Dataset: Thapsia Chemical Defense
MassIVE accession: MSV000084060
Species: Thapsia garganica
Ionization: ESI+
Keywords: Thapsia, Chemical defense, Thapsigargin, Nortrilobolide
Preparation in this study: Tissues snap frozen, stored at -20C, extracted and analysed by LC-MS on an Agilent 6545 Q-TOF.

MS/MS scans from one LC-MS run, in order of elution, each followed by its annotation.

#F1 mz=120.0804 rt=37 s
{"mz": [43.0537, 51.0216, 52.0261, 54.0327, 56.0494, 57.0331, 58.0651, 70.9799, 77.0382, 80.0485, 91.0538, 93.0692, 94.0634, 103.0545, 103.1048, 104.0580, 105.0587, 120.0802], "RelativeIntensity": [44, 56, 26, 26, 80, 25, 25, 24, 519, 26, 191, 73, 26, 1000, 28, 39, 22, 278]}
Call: Ion formula C8H10N+; adduct and structure open.
Fragment ions: 120.0802 = C8H10N+ precursor; 103.0545 = C8H7+ (NH3 lost); 93.0692 = C7H9+ (HCN lost); 91.0538 = C7H7+ (CH3N lost); 77.0382 = C6H5+ (C2H5N lost); 56.0494 = C3H6N+ (C5H4 lost); 51.0216 = C4H3+ (C4H7N lost); 43.0537 = C3H7+ (C5H3N lost)

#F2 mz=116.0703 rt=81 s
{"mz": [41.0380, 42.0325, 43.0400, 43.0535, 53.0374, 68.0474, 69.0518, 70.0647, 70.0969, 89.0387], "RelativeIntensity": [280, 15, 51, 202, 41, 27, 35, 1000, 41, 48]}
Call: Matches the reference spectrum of Proline. Formula C5H9NO2, ion [M+H]+, structure C1(C(=O)O)CCCN1.
Fragment ions: 70.0647 = C4H8N+ pyrrolinium (proline/pyrrolidine immonium); 53.0374 = C4H5+ (CH5NO2 lost); 43.0535 = C3H7+ (C2H3NO2 lost); 42.0325 = C2H4N+ (C3H6O2 lost); 41.0380 = C3H5+ (C2H5NO2 lost)

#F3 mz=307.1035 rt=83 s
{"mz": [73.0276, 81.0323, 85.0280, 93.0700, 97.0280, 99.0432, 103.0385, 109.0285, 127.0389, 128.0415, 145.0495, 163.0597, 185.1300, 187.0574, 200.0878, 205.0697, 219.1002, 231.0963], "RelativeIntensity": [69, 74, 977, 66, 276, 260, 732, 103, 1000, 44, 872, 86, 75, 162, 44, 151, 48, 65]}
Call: Ion formula C12H19O9+; adduct and structure open.
Fragment ions: 205.0697 = C8H13O6+; 163.0597 = C6H11O5+; 145.0495 = C6H9O4+; 127.0389 = C6H7O3+; 109.0285 = C6H5O2+; 103.0385 = C4H7O3+; 99.0432 = C5H7O2+; 97.0280 = C5H5O2+; 93.0700 = C7H9+; 85.0280 = C4H5O2+; 81.0323 = C5H5O+; 73.0276 = C3H5O2+
Candidates, with the chance of each: CC(O)(CC(=O)O)CC(=O)OCC1OC(O)C(O)C(O)C1O as [M+H-H2O]+ (0.30); OCC1=CC(O)C(O)C(OC2C(CO)OC(O)C(O)C2O)O1 as [M+H-H2O]+ (0.04); CC(=O)OCC1OC(OC2COC(=O)C2)C(O)C(O)C1O as [M+H]+ (in silico) (0.04); none of these (0.62)

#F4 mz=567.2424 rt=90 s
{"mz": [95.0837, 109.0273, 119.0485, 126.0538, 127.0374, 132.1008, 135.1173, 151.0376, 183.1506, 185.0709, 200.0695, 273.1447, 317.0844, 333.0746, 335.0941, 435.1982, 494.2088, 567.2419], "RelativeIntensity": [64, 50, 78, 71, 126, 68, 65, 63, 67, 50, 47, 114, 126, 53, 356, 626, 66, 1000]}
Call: Likely formula C26H40O12 ([M+Na]+, ion C26H40NaO12+).
Fragment ions: 567.2419 = C26H40NaO12+ precursor; 435.1982 = C21H32NaO8+; 273.1447 = C15H22NaO3+; 151.0376 = C8H7O3+; 135.1173 = C10H15+; 119.0485 = C8H7O+; 109.0273 = C6H5O2+

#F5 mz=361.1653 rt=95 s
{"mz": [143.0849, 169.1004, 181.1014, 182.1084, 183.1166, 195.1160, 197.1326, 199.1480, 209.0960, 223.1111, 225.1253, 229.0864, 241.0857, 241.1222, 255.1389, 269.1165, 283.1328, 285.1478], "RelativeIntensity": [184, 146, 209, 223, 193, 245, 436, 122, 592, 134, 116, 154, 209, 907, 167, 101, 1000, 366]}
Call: Likely formula C20H24O6 ([M+H]+, ion C20H25O6+).
Fragment ions: 285.1478 = C18H21O3+ (C2H4O3 lost); 283.1328 = C18H19O3+ (C2H6O3 lost); 269.1165 = C17H17O3+ (C3H8O3 lost); 255.1389 = C17H19O2+; 241.1222 = C16H17O2+; 241.0857 = C15H13O3+; 229.0864 = C14H13O3+; 225.1253 = C16H17O+; 223.1111 = C16H15O+; 209.0960 = C15H13O+; 199.1480 = C15H19+; 197.1326 = C15H17+; 195.1160 = C15H15+; 183.1166 = C14H15+; 181.1014 = C14H13+; 169.1004 = C13H13+; 143.0849 = C11H11+

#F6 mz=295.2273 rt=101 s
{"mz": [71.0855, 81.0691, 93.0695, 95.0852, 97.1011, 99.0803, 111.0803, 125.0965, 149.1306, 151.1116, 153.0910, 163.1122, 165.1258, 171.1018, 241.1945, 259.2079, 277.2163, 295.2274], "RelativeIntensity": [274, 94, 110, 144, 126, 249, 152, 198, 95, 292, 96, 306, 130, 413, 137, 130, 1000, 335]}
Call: Ion formula C18H31O3+; adduct and structure open.
Fragment ions: 295.2274 = C18H31O3+ precursor; 277.2163 = C18H29O2+ (H2O lost); 241.1945 = C18H25+ (3 H2O lost); 171.1018 = C9H15O3+; 165.1258 = C11H17O+; 163.1122 = C11H15O+; 153.0910 = C9H13O2+; 151.1116 = C10H15O+; 125.0965 = C8H13O+; 111.0803 = C7H11O+; 99.0803 = C6H11O+; 97.1011 = C7H13+; 95.0852 = C7H11+; 93.0695 = C7H9+; 81.0691 = C6H9+; 71.0855 = C5H11+

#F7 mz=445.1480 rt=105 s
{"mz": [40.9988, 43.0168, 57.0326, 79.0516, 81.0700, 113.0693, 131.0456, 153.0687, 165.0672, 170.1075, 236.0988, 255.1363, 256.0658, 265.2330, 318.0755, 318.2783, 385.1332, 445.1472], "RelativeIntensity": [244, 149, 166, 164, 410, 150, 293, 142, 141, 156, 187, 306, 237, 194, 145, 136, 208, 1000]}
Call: Likely formula C21H26O9 ([M+Na]+, ion C21H26NaO9+). Another ion of the same compound would help confirm this.
Fragment ions: 445.1472 = C21H26NaO9+ precursor; 153.0687 = C12H9+; 131.0456 = C7H8NaO+; 81.0700 = C6H9+; 57.0326 = C3H5O+; 43.0168 = C2H3O+; 40.9988 = H2NaO+

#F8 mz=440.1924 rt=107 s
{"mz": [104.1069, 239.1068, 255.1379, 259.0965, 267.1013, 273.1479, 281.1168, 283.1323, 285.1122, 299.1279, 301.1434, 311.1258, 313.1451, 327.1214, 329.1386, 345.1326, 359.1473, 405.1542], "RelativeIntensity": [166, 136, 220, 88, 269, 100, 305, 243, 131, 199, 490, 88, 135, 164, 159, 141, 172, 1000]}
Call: Likely formula C21H26O9 ([M+NH4]+, ion C21H30NO9+).
Fragment ions: 405.1542 = C21H25O8+ (H2O + NH3 lost); 359.1473 = C20H23O6+ (CH7NO3 lost); 345.1326 = C19H21O6+ (C2H9NO3 lost); 329.1386 = C19H21O5+; 327.1214 = C19H19O5+; 313.1451 = C19H21O4+; 311.1258 = C19H19O4+; 301.1434 = C18H21O4+; 299.1279 = C18H19O4+; 283.1323 = C18H19O3+; 281.1168 = C18H17O3+; 273.1479 = C17H21O3+; 259.0965 = C15H15O4+; 255.1379 = C17H19O2+; 239.1068 = C16H15O2+

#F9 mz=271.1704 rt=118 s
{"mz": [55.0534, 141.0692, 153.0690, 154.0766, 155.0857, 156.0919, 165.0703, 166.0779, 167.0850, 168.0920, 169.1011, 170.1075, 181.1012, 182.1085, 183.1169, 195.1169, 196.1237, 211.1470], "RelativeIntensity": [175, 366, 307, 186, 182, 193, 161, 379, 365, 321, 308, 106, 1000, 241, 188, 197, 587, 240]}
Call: Tentative composition C18H23O2+.
Fragment ions: 211.1470 = C16H19+ (C2H4O2 lost); 195.1169 = C15H15+ (C3H8O2 lost); 183.1169 = C14H15+ (C4H8O2 lost); 181.1012 = C14H13+ (C4H10O2 lost); 169.1011 = C13H13+; 167.0850 = C13H11+; 155.0857 = C12H11+; 153.0690 = C12H9+; 141.0692 = C11H9+; 55.0534 = C4H7+

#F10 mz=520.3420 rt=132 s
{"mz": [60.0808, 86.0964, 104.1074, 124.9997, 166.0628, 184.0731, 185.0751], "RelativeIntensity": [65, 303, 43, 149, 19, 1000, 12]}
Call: Level 3: LPC 18:2 | C26H50NO7P | [M+H]+.
Fragment ions: 184.0731 = C5H15NO4P+; 124.9997 = C2H6O4P+; 104.1074 = C5H14NO+; 86.0964 = C5H12N+; 60.0808 = C3H10N+

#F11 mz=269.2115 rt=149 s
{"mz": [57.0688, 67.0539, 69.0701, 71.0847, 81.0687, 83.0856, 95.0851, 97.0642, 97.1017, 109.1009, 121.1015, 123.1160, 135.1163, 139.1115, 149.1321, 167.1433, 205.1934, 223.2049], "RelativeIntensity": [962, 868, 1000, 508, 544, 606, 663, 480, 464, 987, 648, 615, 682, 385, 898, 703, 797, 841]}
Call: Ion formula C16H29O3+; adduct and structure open.
Fragment ions: 223.2049 = C15H27O+ (CH2O2 lost); 205.1934 = C15H25+ (CH2O2 + H2O lost); 167.1433 = C11H19O+; 149.1321 = C11H17+; 139.1115 = C9H15O+; 135.1163 = C10H15+; 123.1160 = C9H15+; 121.1015 = C9H13+; 109.1009 = C8H13+; 97.1017 = C7H13+; 97.0642 = C6H9O+; 95.0851 = C7H11+; 83.0856 = C6H11+; 81.0687 = C6H9+; 71.0847 = C5H11+; 69.0701 = C5H9+; 67.0539 = C5H7+; 57.0688 = C4H9+
Candidates for C16H28O3 [M+H]+, with the chance of each: oxacycloheptadecane-2,14-dione, O=C1CCCCCCCCCCCC(=O)OCCC1 (0.07); oxacycloheptadecane-2,13-dione, O=C1CCCCCCCCCCC(=O)OCCCC1 (0.07); none of these (0.86)

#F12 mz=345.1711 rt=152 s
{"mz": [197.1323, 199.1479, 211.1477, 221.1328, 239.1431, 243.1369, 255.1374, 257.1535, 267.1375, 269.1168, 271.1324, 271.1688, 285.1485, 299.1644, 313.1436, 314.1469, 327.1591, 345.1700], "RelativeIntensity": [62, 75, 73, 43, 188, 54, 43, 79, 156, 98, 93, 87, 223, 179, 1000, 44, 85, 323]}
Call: Tentative composition C20H25O5+.
Fragment ions: 345.1700 = C20H25O5+ precursor; 327.1591 = C20H23O4+ (H2O lost); 313.1436 = C19H21O4+ (CH4O lost); 299.1644 = C19H23O3+ (CH2O2 lost); 285.1485 = C18H21O3+ (C2H4O2 lost); 271.1688 = C18H23O2+ (C2H2O3 lost); 271.1324 = C17H19O3+ (C3H6O2 lost); 269.1168 = C17H17O3+ (C3H8O2 lost); 267.1375 = C18H19O2+ (C2H6O3 lost); 257.1535 = C17H21O2+ (C3H4O3 lost); 255.1374 = C17H19O2+ (C3H6O3 lost); 243.1369 = C16H19O2+; 239.1431 = C17H19O+; 221.1328 = C17H17+; 211.1477 = C16H19+; 199.1479 = C15H19+; 197.1323 = C15H17+

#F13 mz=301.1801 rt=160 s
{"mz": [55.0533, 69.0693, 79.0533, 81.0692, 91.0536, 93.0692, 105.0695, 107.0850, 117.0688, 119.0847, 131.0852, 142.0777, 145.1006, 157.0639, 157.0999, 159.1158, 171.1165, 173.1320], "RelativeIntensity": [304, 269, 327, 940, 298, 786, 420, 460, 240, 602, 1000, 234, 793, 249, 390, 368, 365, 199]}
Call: Ion formula C19H25O3+; adduct and structure open.
Fragment ions: 173.1320 = C13H17+; 171.1165 = C13H15+; 159.1158 = C12H15+; 157.0999 = C12H13+; 157.0639 = C11H9O+; 145.1006 = C11H13+; 131.0852 = C10H11+; 119.0847 = C9H11+; 117.0688 = C9H9+; 107.0850 = C8H11+; 105.0695 = C8H9+; 93.0692 = C7H9+; 91.0536 = C7H7+; 81.0692 = C6H9+; 79.0533 = C6H7+; 69.0693 = C5H9+; 55.0533 = C4H7+

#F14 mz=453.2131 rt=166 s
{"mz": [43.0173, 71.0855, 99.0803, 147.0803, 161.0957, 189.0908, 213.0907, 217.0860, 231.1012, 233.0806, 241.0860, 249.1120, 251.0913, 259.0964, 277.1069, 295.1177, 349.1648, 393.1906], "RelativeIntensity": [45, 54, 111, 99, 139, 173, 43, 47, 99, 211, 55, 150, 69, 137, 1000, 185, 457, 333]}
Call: Likely formula C23H32O9 ([M+H]+, ion C23H33O9+). Likely class: Prenol lipids.
Fragment ions: 393.1906 = C21H29O7+ (C2H4O2 lost); 349.1648 = C19H25O6+; 295.1177 = C15H19O6+; 277.1069 = C15H17O5+; 259.0964 = C15H15O4+; 251.0913 = C13H15O5+; 249.1120 = C14H17O4+; 241.0860 = C15H13O3+; 233.0806 = C13H13O4+; 231.1012 = C14H15O3+; 217.0860 = C13H13O3+; 213.0907 = C14H13O2+; 189.0908 = C12H13O2+; 161.0957 = C11H13O+; 147.0803 = C10H11O+; 99.0803 = C6H11O+; 71.0855 = C5H11+; 43.0173 = C2H3O+

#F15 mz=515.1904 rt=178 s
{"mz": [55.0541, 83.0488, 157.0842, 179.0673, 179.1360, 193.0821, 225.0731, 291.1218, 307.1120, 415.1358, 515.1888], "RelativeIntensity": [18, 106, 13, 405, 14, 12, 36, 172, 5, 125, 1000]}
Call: Likely formula C25H32O10 ([M+Na]+, ion C25H32NaO10+).
Fragment ions: 515.1888 = C25H32NaO10+ precursor; 225.0731 = C9H14NaO5+; 179.0673 = C8H12NaO3+; 83.0488 = C5H7O+; 55.0541 = C4H7+

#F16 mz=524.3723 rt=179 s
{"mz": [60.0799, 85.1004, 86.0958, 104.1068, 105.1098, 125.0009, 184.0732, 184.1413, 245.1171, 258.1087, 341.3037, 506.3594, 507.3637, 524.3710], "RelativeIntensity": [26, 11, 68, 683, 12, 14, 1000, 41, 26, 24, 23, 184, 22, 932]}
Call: lysophosphatidylcholine; LPC 18:0; C26H54NO7P; [M+H]+. The spectrum gives chain length, not branching or attachment site.
Fragment ions: 524.3710 = C26H55NO7P+ precursor; 506.3594 = C26H53NO6P+ (H2O lost); 184.0732 = C5H15NO4P+; 104.1068 = C5H14NO+; 86.0958 = C5H12N+

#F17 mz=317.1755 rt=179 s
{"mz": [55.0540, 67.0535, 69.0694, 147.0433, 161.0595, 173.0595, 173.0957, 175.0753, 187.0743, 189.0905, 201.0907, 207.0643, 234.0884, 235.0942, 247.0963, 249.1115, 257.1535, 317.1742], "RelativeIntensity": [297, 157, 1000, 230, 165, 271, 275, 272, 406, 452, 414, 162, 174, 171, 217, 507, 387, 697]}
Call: Likely formula C19H24O4 ([M+H]+, ion C19H25O4+).
Fragment ions: 317.1742 = C19H25O4+ precursor; 257.1535 = C17H21O2+ (C2H4O2 lost); 249.1115 = C14H17O4+ (C5H8 lost); 247.0963 = C14H15O4+ (C5H10 lost); 235.0942 = C13H15O4+ (C6H10 lost); 207.0643 = C11H11O4+; 201.0907 = C13H13O2+; 189.0905 = C12H13O2+; 187.0743 = C12H11O2+; 175.0753 = C11H11O2+; 173.0957 = C12H13O+; 173.0595 = C11H9O2+; 161.0595 = C10H9O2+; 147.0433 = C9H7O2+; 69.0694 = C5H9+; 67.0535 = C5H7+; 55.0540 = C4H7+

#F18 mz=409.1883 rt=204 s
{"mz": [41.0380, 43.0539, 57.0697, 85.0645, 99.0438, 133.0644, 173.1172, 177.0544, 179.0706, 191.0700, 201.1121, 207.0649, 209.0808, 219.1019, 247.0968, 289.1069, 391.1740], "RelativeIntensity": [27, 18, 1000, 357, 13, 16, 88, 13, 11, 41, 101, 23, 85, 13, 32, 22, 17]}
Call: Tentative composition C21H29O8+.
Fragment ions: 209.0808 = C11H13O4+; 201.1121 = C10H17O4+; 191.0700 = C11H11O3+; 173.1172 = C9H17O3+; 85.0645 = C5H9O+; 57.0697 = C4H9+

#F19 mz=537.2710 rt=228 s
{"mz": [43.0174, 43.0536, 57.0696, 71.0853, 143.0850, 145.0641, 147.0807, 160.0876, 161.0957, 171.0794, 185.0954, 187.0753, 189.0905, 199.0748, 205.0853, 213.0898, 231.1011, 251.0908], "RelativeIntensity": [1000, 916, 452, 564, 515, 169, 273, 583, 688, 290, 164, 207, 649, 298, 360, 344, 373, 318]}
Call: Ion formula C28H41O10+; adduct and structure open.
Fragment ions: 251.0908 = C13H15O5+; 231.1011 = C14H15O3+; 213.0898 = C14H13O2+; 205.0853 = C12H13O3+; 199.0748 = C13H11O2+; 189.0905 = C12H13O2+; 187.0753 = C12H11O2+; 185.0954 = C13H13O+; 171.0794 = C12H11O+; 161.0957 = C11H13O+; 147.0807 = C10H11O+; 145.0641 = C10H9O+; 143.0850 = C11H11+; 71.0853 = C5H11+; 57.0696 = C4H9+; 43.0536 = C3H7+; 43.0174 = C2H3O+

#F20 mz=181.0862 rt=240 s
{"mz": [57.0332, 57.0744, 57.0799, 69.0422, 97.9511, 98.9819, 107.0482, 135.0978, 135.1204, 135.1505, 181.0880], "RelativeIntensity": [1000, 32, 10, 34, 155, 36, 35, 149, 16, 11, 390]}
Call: Likely formula C10H12O3 ([M+H]+, ion C10H13O3+).
Fragment ions: 57.0332 = C3H5O+
Candidates for C10H12O3 [M+H]+, with the chance of each: 2-Phenyl-1,3-dioxan-5-ol, OC1COC(c2ccccc2)OC1 (0.30); CCC(=O)c1ccc(O)c(OC)c1 (0.28); 2-Phenyl-1,3-dioxolane-4-methanol, OCC1COC(c2ccccc2)O1 (0.10); none of these (0.32)
